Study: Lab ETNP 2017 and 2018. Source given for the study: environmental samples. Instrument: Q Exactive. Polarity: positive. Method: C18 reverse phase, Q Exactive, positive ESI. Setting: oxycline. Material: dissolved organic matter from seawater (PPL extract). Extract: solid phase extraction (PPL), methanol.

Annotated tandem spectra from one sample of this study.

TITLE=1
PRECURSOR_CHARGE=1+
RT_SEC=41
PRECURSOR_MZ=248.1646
248.1651 100 = C15H22NO2+ precursor
230.1387 4
212.1434 3 = C15H18N+ (2 H2O lost)
202.1443 5
144.1019 15 = C7H14NO2+
137.1732 1
98.0965 21 = C6H12N+
87.0442 4 = C4H7O2+
84.9956 1
84.9904 1
$$$$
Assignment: The ion is C15H22NO2+. Confidence 0.94.

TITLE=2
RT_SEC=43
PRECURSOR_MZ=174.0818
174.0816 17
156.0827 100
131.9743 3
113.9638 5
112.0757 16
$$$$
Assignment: No confident match or formula.

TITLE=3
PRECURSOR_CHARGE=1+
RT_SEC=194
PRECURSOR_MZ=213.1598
213.1597 100 = C11H21N2O2+ precursor
196.1333 36 = C11H18NO2+ (NH3 lost)
195.1493 18 = C11H19N2O+ (H2O lost)
153.0909 3 = C9H13O2+ (C2H8N2 lost)
152.1071 21 = C9H14NO+ (C2H7NO lost)
143.9970 9
125.9861 3
109.0647 4 = C7H9O+
102.9701 4
84.9597 14
$$$$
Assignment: The ion is C11H21N2O2+. Confidence 0.99.

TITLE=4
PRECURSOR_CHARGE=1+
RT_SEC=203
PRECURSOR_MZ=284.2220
284.2221 100 = C16H30NO3+ precursor
266.2113 2 = C16H28NO2+ (H2O lost)
260.9329 2
248.2010 3 = C16H26NO+ (2 H2O lost)
184.1329 19 = C10H18NO2+
154.1232 2 = C9H16NO+
148.9282 2
138.1271 2 = C9H16N+
124.1121 39 = C8H14N+
85.0649 4 = C5H9O+
$$$$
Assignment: The ion is C16H30NO3+. Confidence 1.00.

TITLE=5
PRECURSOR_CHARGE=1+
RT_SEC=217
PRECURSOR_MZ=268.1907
268.1910 100 = C15H26NO3+ precursor
250.2173 2
250.1803 20 = C15H24NO2+ (H2O lost)
250.1065 4
232.1684 2
150.0914 4 = C9H12NO+
140.1069 13 = C8H14NO+
124.1121 33 = C8H14N+
122.0966 3 = C8H12N+
81.0697 2 = C6H9+
$$$$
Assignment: Likely formula C15H25NO3 ([M+H]+, ion C15H26NO3+). Confidence 0.85.
